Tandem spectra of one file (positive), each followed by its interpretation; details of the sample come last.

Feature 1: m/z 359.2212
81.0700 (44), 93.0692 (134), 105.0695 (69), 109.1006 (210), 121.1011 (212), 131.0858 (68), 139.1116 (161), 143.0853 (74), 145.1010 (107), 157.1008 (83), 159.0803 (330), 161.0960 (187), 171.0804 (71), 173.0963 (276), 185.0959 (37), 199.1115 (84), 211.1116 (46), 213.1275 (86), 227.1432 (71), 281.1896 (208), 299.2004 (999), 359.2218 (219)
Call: The ion is C22H31O4+. Estimated probability 1.00. tR 663 s.
Peak formulas, by exact mass: 81.0700 C6H9+ | 93.0692 C7H9+ | 105.0695 C8H9+ | 109.1006 C8H13+ | 139.1116 C9H15O+ | 159.0803 C11H11O+ | 161.0960 C11H13O+ | 171.0804 C12H11O+ | 173.0963 C12H13O+ | 199.1115 C14H15O+ | 211.1116 C15H15O+ | 213.1275 C15H17O+ | 227.1432 C16H19O+ | 281.1896 C20H25O+ (loss of C2H6O3) | 299.2004 C20H27O2+ (loss of C2H4O2) | 359.2218 C22H31O4+ (precursor)

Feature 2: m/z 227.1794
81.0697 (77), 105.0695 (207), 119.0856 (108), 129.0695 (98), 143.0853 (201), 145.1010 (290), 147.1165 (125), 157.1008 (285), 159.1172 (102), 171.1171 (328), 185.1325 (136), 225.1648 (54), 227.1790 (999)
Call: The ion is C17H23+. Estimated probability 1.00. tR 665 s.
Peak formulas, by exact mass: 81.0697 C6H9+ | 105.0695 C8H9+ | 119.0856 C9H11+ | 129.0695 C10H9+ (loss of C7H14) | 227.1790 C17H23+ (precursor)
Possible structures for C17H24O [M+H-H2O]+ (probability): 1,1,4a,6-tetramethyl-3,4,9,9a-tetrahydro-2H-fluoren-9-ol, Cc1ccc2c(c1)C1(C)CCCC(C)(C)C1C2O (24%) | 1,4a,7-trimethyl-2,3,4,9,10,10a-hexahydrophenanthren-1-ol, Cc1ccc2c(c1)CCC1C(C)(O)CCCC21C (4%) | 1,4a,6-trimethyl-2,3,4,9,10,10a-hexahydrophenanthren-1-ol, Cc1ccc2c(c1)C1(C)CCCC(C)(O)C1CC2 (4%) | Cc1ccc2c(c1)CCC(C)(O)CCC1(C)CC21 (3%) | 1,1,4a,9-tetramethyl-2,3,4,9a-tetrahydrofluoren-9-ol, CC1(C)CCCC2(C)c3ccccc3C(C)(O)C12 (3%) | not listed (62%)

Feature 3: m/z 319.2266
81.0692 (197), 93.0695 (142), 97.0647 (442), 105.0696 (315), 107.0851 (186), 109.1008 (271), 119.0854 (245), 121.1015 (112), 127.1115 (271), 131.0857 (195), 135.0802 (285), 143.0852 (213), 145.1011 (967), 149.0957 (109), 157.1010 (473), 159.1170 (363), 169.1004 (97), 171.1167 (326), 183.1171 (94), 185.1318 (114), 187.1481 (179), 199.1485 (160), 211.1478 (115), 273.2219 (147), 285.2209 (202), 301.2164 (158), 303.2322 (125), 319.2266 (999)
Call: The ion is C20H31O3+. Estimated probability 1.00. tR 665 s.
Peak formulas, by exact mass: 81.0692 C6H9+ | 93.0695 C7H9+ | 97.0647 C6H9O+ | 105.0696 C8H9+ | 107.0851 C8H11+ | 109.1008 C8H13+ | 119.0854 C9H11+ | 135.0802 C9H11O+ | 149.0957 C10H13O+ | 273.2219 C19H29O+ (loss of CH2O2) | 301.2164 C20H29O2+ (loss of H2O) | 319.2266 C20H31O3+ (precursor)

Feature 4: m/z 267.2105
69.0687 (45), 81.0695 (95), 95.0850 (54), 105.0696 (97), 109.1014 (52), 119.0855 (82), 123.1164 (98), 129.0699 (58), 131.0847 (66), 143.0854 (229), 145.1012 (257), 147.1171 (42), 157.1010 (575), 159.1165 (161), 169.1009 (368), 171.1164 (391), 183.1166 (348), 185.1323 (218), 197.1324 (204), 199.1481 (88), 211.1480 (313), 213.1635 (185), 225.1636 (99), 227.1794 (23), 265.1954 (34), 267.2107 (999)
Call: The ion is C20H27+. Estimated probability 1.00. tR 663 s.
Peak formulas, by exact mass: 81.0695 C6H9+ | 95.0850 C7H11+ | 105.0696 C8H9+ | 109.1014 C8H13+ | 119.0855 C9H11+ | 123.1164 C9H15+ | 129.0699 C10H9+ | 213.1635 C16H21+ (loss of C4H6) | 225.1636 C17H21+ (loss of C3H6) | 267.2107 C20H27+ (precursor)

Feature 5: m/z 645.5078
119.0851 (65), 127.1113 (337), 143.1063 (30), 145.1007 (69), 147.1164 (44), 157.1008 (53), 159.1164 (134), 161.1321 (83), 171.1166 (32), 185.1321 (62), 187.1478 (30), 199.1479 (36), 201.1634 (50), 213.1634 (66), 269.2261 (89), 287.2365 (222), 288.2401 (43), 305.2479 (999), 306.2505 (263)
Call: The ion is C40H69O6+. Estimated probability 0.99. tR 663 s.
Peak formulas, by exact mass: 119.0851 C9H11+ | 161.1321 C12H17+ | 201.1634 C15H21+ | 213.1634 C16H21+ | 269.2261 C20H29+ | 287.2365 C20H31O+ | 305.2479 C20H33O2+

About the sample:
Sample origin: Dictyota pinnatifida
MS platform: impact II
Preparation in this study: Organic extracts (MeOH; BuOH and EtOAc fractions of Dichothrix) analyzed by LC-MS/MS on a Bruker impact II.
Dataset: Sea Urchin Feeding studies
Keywords: cyanobacteria, algae, sea urchin, molassamide, dictyol B
